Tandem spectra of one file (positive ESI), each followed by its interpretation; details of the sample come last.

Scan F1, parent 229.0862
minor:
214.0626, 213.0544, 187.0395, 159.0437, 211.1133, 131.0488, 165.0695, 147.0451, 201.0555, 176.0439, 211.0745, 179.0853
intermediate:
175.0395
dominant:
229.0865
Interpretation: Composition C14H13O3+; not identified further. Confidence 1.00. Elutes at 3.7 min.
Fragment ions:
  229.0865 precursor
  214.0626 C13H10O3+•
  213.0544 C13H9O3+ loss of CH4
  211.0745 C14H11O2+ loss of H2O
  187.0395 C11H7O3+ loss of C3H6
  175.0395 C10H7O3+ loss of C4H6
  165.0695 C13H9+ loss of CH2O2 + H2O
  159.0437 C10H7O2+ loss of C4H6O
  131.0488 C9H7O+ loss of C5H6O2

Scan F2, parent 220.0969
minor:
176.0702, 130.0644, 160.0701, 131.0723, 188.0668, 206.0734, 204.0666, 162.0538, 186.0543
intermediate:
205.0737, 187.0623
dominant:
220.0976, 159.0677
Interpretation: Composition C12H14NO3+; not identified further. Confidence 1.00. Elutes at 3.8 min.
Fragment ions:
  220.0976 precursor
  205.0737 C11H11NO3+•
  187.0623 C11H9NO2+•
  176.0702 C10H10NO2+ loss of C2H4O
  162.0538 C9H8NO2+ loss of C3H6O
  159.0677 C10H9NO+•
  131.0723 C9H9N+•
  130.0644 C9H8N+ loss of C3H6O3

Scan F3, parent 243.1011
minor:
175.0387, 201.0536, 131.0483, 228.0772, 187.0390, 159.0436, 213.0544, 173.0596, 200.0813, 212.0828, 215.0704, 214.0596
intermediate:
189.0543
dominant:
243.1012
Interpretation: Composition C15H15O3+; not identified further. Class: Coumarins and derivatives. Confidence 1.00. Elutes at 3.9 min.
Fragment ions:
  243.1012 precursor
  228.0772 C14H12O3+•
  215.0704 C13H11O3+ loss of C2H4
  213.0544 C13H9O3+ loss of C2H6
  212.0828 C14H12O2+•
  201.0536 C12H9O3+ loss of C3H6
  189.0543 C11H9O3+ loss of C4H6
  187.0390 C11H7O3+ loss of C4H8
  175.0387 C10H7O3+ loss of C5H8
  173.0596 C11H9O2+ loss of C4H6O
  159.0436 C10H7O2+ loss of C5H8O
  131.0483 C9H7O+ loss of C6H8O2

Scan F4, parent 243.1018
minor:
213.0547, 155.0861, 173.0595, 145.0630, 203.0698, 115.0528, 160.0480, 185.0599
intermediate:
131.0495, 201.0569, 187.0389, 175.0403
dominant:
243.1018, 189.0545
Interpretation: Composition C15H15O3+; not identified further. Class: Coumarins and derivatives. Confidence 1.00. Elutes at 4.0 min.
Fragment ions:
  243.1018 precursor
  213.0547 C13H9O3+ loss of C2H6
  203.0698 C12H11O3+ loss of C3H4
  189.0545 C11H9O3+ loss of C4H6
  187.0389 C11H7O3+ loss of C4H8
  185.0599 C12H9O2+ loss of C3H6O
  173.0595 C11H9O2+ loss of C4H6O
  155.0861 C12H11+ loss of C3H4O3
  131.0495 C9H7O+ loss of C6H8O2

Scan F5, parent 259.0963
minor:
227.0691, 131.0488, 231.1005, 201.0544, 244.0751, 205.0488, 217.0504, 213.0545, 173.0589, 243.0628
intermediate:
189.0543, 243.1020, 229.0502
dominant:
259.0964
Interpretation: Composition C15H15O4+; not identified further. Confidence 1.00. Elutes at 4.0 min.
Fragment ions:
  259.0964 precursor
  231.1005 C14H15O3+ loss of CO
  229.0502 C13H9O4+ loss of C2H6
  227.0691 C14H11O3+ loss of CH4O
  217.0504 C12H9O4+ loss of C3H6
  213.0545 C13H9O3+ loss of C2H6O
  205.0488 C11H9O4+ loss of C4H6
  201.0544 C12H9O3+ loss of C3H6O
  189.0543 C11H9O3+ loss of C4H6O
  173.0589 C11H9O2+ loss of C4H6O2
  131.0488 C9H7O+ loss of C6H8O3

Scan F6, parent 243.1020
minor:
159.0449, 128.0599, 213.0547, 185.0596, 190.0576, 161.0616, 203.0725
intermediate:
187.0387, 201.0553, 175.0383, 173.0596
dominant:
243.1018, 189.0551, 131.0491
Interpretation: Composition C15H15O3+; not identified further. Class: Coumarins and derivatives. Confidence 1.00. Elutes at 4.0 min.
Fragment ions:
  243.1018 precursor
  213.0547 C13H9O3+ loss of C2H6
  201.0553 C12H9O3+ loss of C3H6
  189.0551 C11H9O3+ loss of C4H6
  187.0387 C11H7O3+ loss of C4H8
  185.0596 C12H9O2+ loss of C3H6O
  175.0383 C10H7O3+ loss of C5H8
  173.0596 C11H9O2+ loss of C4H6O
  131.0491 C9H7O+ loss of C6H8O2

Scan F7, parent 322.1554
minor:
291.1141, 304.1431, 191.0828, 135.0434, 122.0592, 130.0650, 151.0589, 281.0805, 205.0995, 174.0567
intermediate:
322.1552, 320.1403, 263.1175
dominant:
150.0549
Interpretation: Likely formula C19H19N3O2 ([M+H]+, ion C19H20N3O2+). Confidence 0.95. Elutes at 4.0 min.
Fragment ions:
  322.1552 precursor
  304.1431 C19H18N3O+ loss of H2O
  263.1175 C17H15N2O+ loss of C2H5NO
  150.0549 C8H8NO2+ loss of C11H12N2
  135.0434 C8H7O2+ loss of C11H13N3
  130.0650 C9H8N+ loss of C10H12N2O2
  122.0592 C7H8NO+

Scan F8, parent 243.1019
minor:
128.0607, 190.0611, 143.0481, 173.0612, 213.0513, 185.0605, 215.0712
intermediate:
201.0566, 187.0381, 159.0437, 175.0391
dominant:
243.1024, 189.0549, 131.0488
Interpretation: Composition C15H15O3+; not identified further. Confidence 1.00. Elutes at 4.1 min.
Fragment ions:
  243.1024 precursor
  189.0549 C11H9O3+ loss of C4H6
  187.0381 C11H7O3+ loss of C4H8
  175.0391 C10H7O3+ loss of C5H8
  159.0437 C10H7O2+ loss of C5H8O
  143.0481 C10H7O+ loss of C5H8O2
  131.0488 C9H7O+ loss of C6H8O2

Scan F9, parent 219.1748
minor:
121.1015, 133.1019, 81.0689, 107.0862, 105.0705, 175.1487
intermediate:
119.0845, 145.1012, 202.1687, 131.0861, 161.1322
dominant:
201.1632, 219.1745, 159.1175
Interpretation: Composition C15H23O+; not identified further. Confidence 1.00. Elutes at 4.1 min.
Fragment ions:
  219.1745 precursor
  201.1632 C15H21+ loss of H2O
  175.1487 C13H19+ loss of C2H4O
  161.1322 C12H17+ loss of C3H6O
  159.1175 C12H15+ loss of C3H8O
  145.1012 C11H13+ loss of C4H10O
  133.1019 C10H13+ loss of C5H10O
  131.0861 C10H11+ loss of C5H12O
  121.1015 C9H13+ loss of C6H10O
  119.0845 C9H11+ loss of C6H12O
  107.0862 C8H11+ loss of C7H12O
  105.0705 C8H9+ loss of C7H14O
  81.0689 C6H9+ loss of C9H14O

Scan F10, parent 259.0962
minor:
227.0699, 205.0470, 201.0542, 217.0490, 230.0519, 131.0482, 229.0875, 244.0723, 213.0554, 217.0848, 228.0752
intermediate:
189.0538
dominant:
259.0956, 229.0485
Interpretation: Composition C15H15O4+; not identified further. Confidence 1.00. Elutes at 4.3 min.
Fragment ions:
  259.0956 precursor
  244.0723 C14H12O4+•
  229.0485 C13H9O4+ loss of C2H6
  227.0699 C14H11O3+ loss of CH4O
  217.0848 C13H13O3+ loss of C2H2O
  217.0490 C12H9O4+ loss of C3H6
  213.0554 C13H9O3+ loss of C2H6O
  201.0542 C12H9O3+ loss of C3H6O
  189.0538 C11H9O3+ loss of C4H6O
  131.0482 C9H7O+ loss of C6H8O3

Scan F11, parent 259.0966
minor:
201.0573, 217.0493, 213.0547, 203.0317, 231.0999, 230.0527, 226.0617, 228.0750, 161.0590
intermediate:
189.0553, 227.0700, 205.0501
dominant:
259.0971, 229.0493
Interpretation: Composition C15H15O4+; not identified further. Class: Coumarins and derivatives. Confidence 1.00. Elutes at 4.3 min.
Fragment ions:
  259.0971 precursor
  229.0493 C13H9O4+ loss of C2H6
  227.0700 C14H11O3+ loss of CH4O
  217.0493 C12H9O4+ loss of C3H6
  213.0547 C13H9O3+ loss of C2H6O
  205.0501 C11H9O4+ loss of C4H6
  189.0553 C11H9O3+ loss of C4H6O
  161.0590 C10H9O2+ loss of C5H6O2

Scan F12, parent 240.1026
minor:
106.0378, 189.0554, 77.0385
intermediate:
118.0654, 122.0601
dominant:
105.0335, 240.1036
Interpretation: Likely formula C15H13NO2 ([M+H]+, ion C15H14NO2+). Confidence 0.90. Elutes at 4.3 min.
Fragment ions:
  240.1036 precursor
  122.0601 C7H8NO+ loss of C8H6O
  118.0654 C8H8N+ loss of C7H6O2
  105.0335 C7H5O+ loss of C8H9NO
  77.0385 C6H5+ loss of C9H9NO2

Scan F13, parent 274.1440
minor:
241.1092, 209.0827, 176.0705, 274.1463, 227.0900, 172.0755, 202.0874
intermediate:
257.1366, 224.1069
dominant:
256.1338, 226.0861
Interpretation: Likely formula C16H19NO3 ([M+H]+, ion C16H20NO3+). Class: Quinolines and derivatives. Confidence 0.99. Elutes at 4.4 min.
Fragment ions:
  274.1463 precursor
  256.1338 C16H18NO2+ loss of H2O
  226.0861 C14H12NO2+ loss of C2H8O
  224.1069 C15H14NO+ loss of CH6O2
  176.0705 C10H10NO2+ loss of C6H10O
Chance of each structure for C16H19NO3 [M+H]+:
  COc1c(C=CC(C)(C)O)c(=O)n(C)c2ccccc12 (0.45)
  something else (0.55)

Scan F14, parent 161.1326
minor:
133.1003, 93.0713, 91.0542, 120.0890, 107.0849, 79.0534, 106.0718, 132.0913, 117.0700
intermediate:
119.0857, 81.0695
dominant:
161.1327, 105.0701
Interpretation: Composition C12H17+; not identified further. Confidence 0.99. Elutes at 4.5 min.
Fragment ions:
  161.1327 precursor
  133.1003 C10H13+ loss of C2H4
  119.0857 C9H11+ loss of C3H6
  107.0849 C8H11+ loss of C4H6
  105.0701 C8H9+ loss of C4H8
  91.0542 C7H7+ loss of C5H10
  81.0695 C6H9+ loss of C6H8
  79.0534 C6H7+ loss of C6H10

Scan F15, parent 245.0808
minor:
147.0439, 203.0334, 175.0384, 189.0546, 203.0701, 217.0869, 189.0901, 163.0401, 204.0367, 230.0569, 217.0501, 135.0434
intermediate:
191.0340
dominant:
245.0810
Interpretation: Composition C14H13O4+; not identified further. Class: Coumarins and derivatives. Possibly formed in the source. Confidence 1.00. Elutes at 4.5 min.
Fragment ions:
  245.0810 precursor
  230.0569 C13H10O4+•
  217.0501 C12H9O4+ loss of C2H4
  203.0701 C12H11O3+ loss of C2H2O
  203.0334 C11H7O4+ loss of C3H6
  191.0340 C10H7O4+ loss of C4H6
  189.0901 C12H13O2+ loss of C2O2
  189.0546 C11H9O3+ loss of C3H4O
  175.0384 C10H7O3+ loss of C4H6O
  147.0439 C9H7O2+ loss of C5H6O2
  135.0434 C8H7O2+ loss of C6H6O2

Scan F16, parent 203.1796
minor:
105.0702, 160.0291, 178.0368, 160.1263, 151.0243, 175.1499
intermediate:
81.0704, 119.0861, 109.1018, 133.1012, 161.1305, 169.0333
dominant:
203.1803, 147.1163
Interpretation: Composition C15H23+; not identified further. Confidence 1.00. Elutes at 4.5 min.
Fragment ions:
  203.1803 precursor
  147.1163 C11H15+ loss of C4H8
  133.1012 C10H13+ loss of C5H10
  119.0861 C9H11+ loss of C6H12
  109.1018 C8H13+ loss of C7H10
  105.0702 C8H9+ loss of C7H14
  81.0704 C6H9+ loss of C9H14

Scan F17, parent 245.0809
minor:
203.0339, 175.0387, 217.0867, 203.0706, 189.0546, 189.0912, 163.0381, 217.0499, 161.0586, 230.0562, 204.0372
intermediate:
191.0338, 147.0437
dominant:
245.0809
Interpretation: Composition C14H13O4+; not identified further. Possibly formed in the source. Confidence 1.00. Elutes at 4.6 min.
Fragment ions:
  245.0809 precursor
  230.0562 C13H10O4+•
  217.0867 C13H13O3+ loss of CO
  217.0499 C12H9O4+ loss of C2H4
  203.0706 C12H11O3+ loss of C2H2O
  203.0339 C11H7O4+ loss of C3H6
  191.0338 C10H7O4+ loss of C4H6
  189.0912 C12H13O2+ loss of C2O2
  189.0546 C11H9O3+ loss of C3H4O
  175.0387 C10H7O3+ loss of C4H6O
  163.0381 C9H7O3+ loss of C5H6O
  161.0586 C10H9O2+ loss of C4H4O2
  147.0437 C9H7O2+ loss of C5H6O2

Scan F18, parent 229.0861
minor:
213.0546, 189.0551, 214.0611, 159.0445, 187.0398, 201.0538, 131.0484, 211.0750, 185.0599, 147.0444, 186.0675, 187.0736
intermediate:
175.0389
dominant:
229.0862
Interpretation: Likely formula C14H12O3 ([M+H]+, ion C14H13O3+). Confidence 0.96. Elutes at 4.8 min.
Fragment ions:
  229.0862 precursor
  214.0611 C13H10O3+•
  213.0546 C13H9O3+ loss of CH4
  211.0750 C14H11O2+ loss of H2O
  201.0538 C12H9O3+ loss of C2H4
  189.0551 C11H9O3+ loss of C3H4
  186.0675 C12H10O2+•
  185.0599 C12H9O2+ loss of C2H4O
  175.0389 C10H7O3+ loss of C4H6
  159.0445 C10H7O2+ loss of C4H6O
  147.0444 C9H7O2+ loss of C5H6O
  131.0484 C9H7O+ loss of C5H6O2
Chance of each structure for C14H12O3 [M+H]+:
  Seselin, CC1(C)C=Cc2c(ccc3ccc(=O)oc23)O1 (0.19)
  Xanthyletin, CC1(C)C=Cc2cc3ccc(=O)oc3cc2O1 (0.11)
  something else (0.70)

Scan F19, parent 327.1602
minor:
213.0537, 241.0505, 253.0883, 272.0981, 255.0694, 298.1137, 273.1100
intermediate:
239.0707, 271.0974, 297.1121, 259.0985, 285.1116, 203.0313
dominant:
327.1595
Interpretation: Likely formula C20H22O4 ([M+H]+, ion C20H23O4+). Confidence 0.95. Elutes at 4.9 min.
Fragment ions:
  327.1595 precursor
  297.1121 C18H17O4+ loss of C2H6
  285.1116 C17H17O4+ loss of C3H6
  271.0974 C16H15O4+ loss of C4H8
  241.0505 C14H9O4+ loss of C6H14
  239.0707 C15H11O3+ loss of C5H12O
  213.0537 C13H9O3+ loss of C7H14O
Chance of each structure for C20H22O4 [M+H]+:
  Dentatin, C=CC(C)(C)c1c2c(c(OC)c3ccc(=O)oc13)C=CC(C)(C)O2 (0.29)
  C=CC(C)(C)c1c(OC)c2c(c3ccc(=O)oc13)OC(C)(C)C=C2 (0.17)
  something else (0.54)

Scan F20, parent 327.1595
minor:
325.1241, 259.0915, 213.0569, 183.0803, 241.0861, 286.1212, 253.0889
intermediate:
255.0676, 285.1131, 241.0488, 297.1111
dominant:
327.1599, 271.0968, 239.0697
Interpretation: Likely formula C20H22O4 ([M+H]+, ion C20H23O4+). Confidence 0.95. Elutes at 4.9 min.
Fragment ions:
  327.1599 precursor
  297.1111 C18H17O4+ loss of C2H6
  285.1131 C17H17O4+ loss of C3H6
  271.0968 C16H15O4+ loss of C4H8
  241.0861 C15H13O3+ loss of C5H10O
  241.0488 C14H9O4+ loss of C6H14
  239.0697 C15H11O3+ loss of C5H12O
  183.0803 C13H11O+ loss of C7H12O3
Chance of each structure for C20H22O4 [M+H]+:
  Dentatin, C=CC(C)(C)c1c2c(c(OC)c3ccc(=O)oc13)C=CC(C)(C)O2 (0.29)
  C=CC(C)(C)c1c(OC)c2c(c3ccc(=O)oc13)OC(C)(C)C=C2 (0.17)
  something else (0.54)

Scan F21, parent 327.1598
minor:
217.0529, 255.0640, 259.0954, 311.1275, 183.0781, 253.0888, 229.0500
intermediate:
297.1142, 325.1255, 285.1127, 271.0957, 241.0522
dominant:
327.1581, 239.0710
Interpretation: Likely formula C20H22O4 ([M+H]+, ion C20H23O4+). Confidence 0.91. Elutes at 4.9 min.
Fragment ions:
  327.1581 precursor
  311.1275 C19H19O4+ loss of CH4
  285.1127 C17H17O4+ loss of C3H6
  271.0957 C16H15O4+ loss of C4H8
  259.0954 C15H15O4+ loss of C5H8
  255.0640 C15H11O4+ loss of C5H12
  239.0710 C15H11O3+ loss of C5H12O
  229.0500 C13H9O4+ loss of C7H14
Chance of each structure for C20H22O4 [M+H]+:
  Dentatin, C=CC(C)(C)c1c2c(c(OC)c3ccc(=O)oc13)C=CC(C)(C)O2 (0.28)
  C=CC(C)(C)c1c(OC)c2c(c3ccc(=O)oc13)OC(C)(C)C=C2 (0.17)
  something else (0.55)

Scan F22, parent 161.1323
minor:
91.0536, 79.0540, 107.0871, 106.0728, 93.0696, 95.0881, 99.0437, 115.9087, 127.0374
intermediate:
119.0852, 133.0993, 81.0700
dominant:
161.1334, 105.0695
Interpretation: Composition C12H17+; not identified further. Confidence 0.99. Elutes at 4.9 min.
Fragment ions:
  161.1334 precursor
  119.0852 C9H11+ loss of C3H6
  105.0695 C8H9+ loss of C4H8
  93.0696 C7H9+ loss of C5H8
  91.0536 C7H7+ loss of C5H10
  81.0700 C6H9+ loss of C6H8
  79.0540 C6H7+ loss of C6H10

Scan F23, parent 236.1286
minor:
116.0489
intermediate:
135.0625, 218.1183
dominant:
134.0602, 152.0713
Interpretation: Likely formula C13H17NO3 ([M+H]+, ion C13H18NO3+). Class: Benzene and substituted derivatives. Confidence 1.00. Elutes at 5.0 min.
Fragment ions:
  218.1183 C13H16NO2+ loss of H2O
  152.0713 C8H10NO2+ loss of C5H8O
  134.0602 C8H8NO+ loss of C5H10O2
Chance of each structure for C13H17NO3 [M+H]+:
  2-[methyl(pentanoyl)amino]benzoic acid, CCCCC(=O)N(C)c1ccccc1C(=O)O (0.08)
  2-[methyl(3-methylbutanoyl)amino]benzoic acid, CC(C)CC(=O)N(C)c1ccccc1C(=O)O (0.07)
  something else (0.85)

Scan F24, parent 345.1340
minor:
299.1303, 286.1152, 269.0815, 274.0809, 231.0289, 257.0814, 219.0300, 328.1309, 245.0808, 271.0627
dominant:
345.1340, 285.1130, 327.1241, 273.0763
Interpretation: Likely formula C19H20O6 ([M+H]+, ion C19H21O6+). Class: Coumarins and derivatives. Confidence 0.93. Elutes at 5.1 min.
Fragment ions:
  345.1340 precursor
  285.1130 C17H17O4+ loss of C2H4O2
  273.0763 C15H13O5+ loss of C4H8O
  269.0815 C16H13O4+ loss of C3H8O2
  257.0814 C15H13O4+ loss of C4H8O2
  245.0808 C14H13O4+ loss of C5H8O2
  231.0289 C12H7O5+ loss of C7H14O

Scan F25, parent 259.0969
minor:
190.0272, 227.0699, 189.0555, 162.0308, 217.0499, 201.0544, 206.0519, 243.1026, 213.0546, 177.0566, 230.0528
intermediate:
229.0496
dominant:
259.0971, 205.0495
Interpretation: Composition C15H15O4+; not identified further. Confidence 1.00. Elutes at 5.1 min.
Fragment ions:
  259.0971 precursor
  229.0496 C13H9O4+ loss of C2H6
  227.0699 C14H11O3+ loss of CH4O
  217.0499 C12H9O4+ loss of C3H6
  213.0546 C13H9O3+ loss of C2H6O
  205.0495 C11H9O4+ loss of C4H6
  201.0544 C12H9O3+ loss of C3H6O

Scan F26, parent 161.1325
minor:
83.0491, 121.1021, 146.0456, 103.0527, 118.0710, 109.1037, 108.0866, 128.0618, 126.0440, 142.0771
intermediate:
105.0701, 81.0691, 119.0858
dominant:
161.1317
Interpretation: Composition C12H17+; not identified further. Confidence 0.96. Elutes at 5.1 min.
Fragment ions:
  161.1317 precursor
  119.0858 C9H11+ loss of C3H6
  105.0701 C8H9+ loss of C4H8
  81.0691 C6H9+ loss of C6H8

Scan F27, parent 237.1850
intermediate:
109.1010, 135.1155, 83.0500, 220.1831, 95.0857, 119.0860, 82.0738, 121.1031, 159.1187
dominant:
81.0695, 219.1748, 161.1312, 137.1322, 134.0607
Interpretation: Likely formula C15H24O2 ([M+H]+, ion C15H25O2+). Confidence 0.95. Elutes at 5.1 min.
Fragment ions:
  220.1831 C15H24O+•
  219.1748 C15H23O+ loss of H2O
  137.1322 C10H17+ loss of C5H8O2
  119.0860 C9H11+ loss of C6H14O2
  109.1010 C8H13+ loss of C7H12O2
  95.0857 C7H11+ loss of C8H14O2
  81.0695 C6H9+ loss of C9H16O2

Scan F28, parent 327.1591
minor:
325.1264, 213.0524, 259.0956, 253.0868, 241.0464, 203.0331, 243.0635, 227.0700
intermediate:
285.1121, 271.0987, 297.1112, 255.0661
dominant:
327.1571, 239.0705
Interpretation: Likely formula C20H22O4 ([M+H]+, ion C20H23O4+). Confidence 0.95. Elutes at 5.2 min.
Fragment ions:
  327.1571 precursor
  297.1112 C18H17O4+ loss of C2H6
  285.1121 C17H17O4+ loss of C3H6
  259.0956 C15H15O4+ loss of C5H8
  255.0661 C15H11O4+ loss of C5H12
  253.0868 C16H13O3+ loss of C4H10O
  239.0705 C15H11O3+ loss of C5H12O
  227.0700 C14H11O3+ loss of C6H12O
  203.0331 C11H7O4+ loss of C9H16
Chance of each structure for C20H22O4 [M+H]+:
  Dentatin, C=CC(C)(C)c1c2c(c(OC)c3ccc(=O)oc13)C=CC(C)(C)O2 (0.29)
  C=CC(C)(C)c1c(OC)c2c(c3ccc(=O)oc13)OC(C)(C)C=C2 (0.17)
  something else (0.54)

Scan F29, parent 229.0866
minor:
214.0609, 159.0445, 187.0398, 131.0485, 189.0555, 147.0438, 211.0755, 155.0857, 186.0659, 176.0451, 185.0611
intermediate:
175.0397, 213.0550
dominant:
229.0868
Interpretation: Likely formula C14H12O3 ([M+H]+, ion C14H13O3+). Confidence 0.96. Elutes at 5.2 min.
Fragment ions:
  229.0868 precursor
  213.0550 C13H9O3+ loss of CH4
  211.0755 C14H11O2+ loss of H2O
  175.0397 C10H7O3+ loss of C4H6
  159.0445 C10H7O2+ loss of C4H6O
  155.0857 C12H11+ loss of C2H2O3
  147.0438 C9H7O2+ loss of C5H6O
  131.0485 C9H7O+ loss of C5H6O2
Chance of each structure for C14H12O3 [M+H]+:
  Seselin, CC1(C)C=Cc2c(ccc3ccc(=O)oc23)O1 (0.19)
  Xanthyletin, CC1(C)C=Cc2cc3ccc(=O)oc3cc2O1 (0.11)
  something else (0.70)

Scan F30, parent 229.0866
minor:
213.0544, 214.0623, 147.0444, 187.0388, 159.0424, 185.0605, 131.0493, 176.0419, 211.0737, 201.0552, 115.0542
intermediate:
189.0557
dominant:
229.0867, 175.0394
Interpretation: Likely formula C14H12O3 ([M+H]+, ion C14H13O3+). Confidence 0.95. Elutes at 5.2 min.
Fragment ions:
  229.0867 precursor
  214.0623 C13H10O3+•
  213.0544 C13H9O3+ loss of CH4
  201.0552 C12H9O3+ loss of C2H4
  187.0388 C11H7O3+ loss of C3H6
  175.0394 C10H7O3+ loss of C4H6
  147.0444 C9H7O2+ loss of C5H6O
  131.0493 C9H7O+ loss of C5H6O2
  115.0542 C9H7+ loss of C5H6O3
Chance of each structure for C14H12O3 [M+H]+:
  Seselin, CC1(C)C=Cc2c(ccc3ccc(=O)oc23)O1 (0.19)
  Xanthyletin, CC1(C)C=Cc2cc3ccc(=O)oc3cc2O1 (0.11)
  something else (0.70)

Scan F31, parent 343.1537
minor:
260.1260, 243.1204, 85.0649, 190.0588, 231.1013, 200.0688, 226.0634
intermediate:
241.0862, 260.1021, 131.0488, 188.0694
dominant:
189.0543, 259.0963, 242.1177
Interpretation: Composition C20H23O5+; not identified further. Class: Coumarins and derivatives. Confidence 0.99. Elutes at 5.4 min.
Fragment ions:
  259.0963 C15H15O4+ loss of C5H8O
  241.0862 C15H13O3+ loss of C5H10O2
  231.1013 C14H15O3+ loss of C6H8O2
  189.0543 C11H9O3+ loss of C9H14O2
  131.0488 C9H7O+
  85.0649 C5H9O+

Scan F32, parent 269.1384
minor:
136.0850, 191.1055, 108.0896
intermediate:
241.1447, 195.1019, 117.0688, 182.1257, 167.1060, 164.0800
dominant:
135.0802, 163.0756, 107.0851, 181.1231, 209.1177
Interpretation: Composition C14H21O5+; not identified further. Confidence 1.00. Elutes at 5.5 min.
Fragment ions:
  209.1177 C12H17O3+ loss of C2H4O2
  195.1019 C11H15O3+ loss of C3H6O2
  191.1055 C12H15O2+ loss of C2H6O3
  167.1060 C10H15O2+ loss of C4H6O3
  163.0756 C10H11O2+ loss of C4H10O3
  135.0802 C9H11O+ loss of C5H10O4
  117.0688 C9H9+ loss of C5H12O5
  107.0851 C8H11+ loss of C6H10O5

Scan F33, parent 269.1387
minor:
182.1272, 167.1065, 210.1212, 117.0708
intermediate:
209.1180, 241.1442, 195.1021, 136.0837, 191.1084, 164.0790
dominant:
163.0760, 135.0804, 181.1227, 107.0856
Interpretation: Composition C14H21O5+; not identified further. Confidence 1.00. Elutes at 5.5 min.
Fragment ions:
  241.1442 C13H21O4+ loss of CO
  209.1180 C12H17O3+ loss of C2H4O2
  195.1021 C11H15O3+ loss of C3H6O2
  181.1227 C11H17O2+ loss of C3H4O3
  167.1065 C10H15O2+ loss of C4H6O3
  163.0760 C10H11O2+ loss of C4H10O3
  135.0804 C9H11O+ loss of C5H10O4
  107.0856 C8H11+ loss of C6H10O5

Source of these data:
Species: Citrus sinensis
Instrument: maXis 4G
Preparation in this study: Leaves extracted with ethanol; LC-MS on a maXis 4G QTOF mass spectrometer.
Material: leaf
Extract: ethanol
Method: maXis 4G LC-MS
Title: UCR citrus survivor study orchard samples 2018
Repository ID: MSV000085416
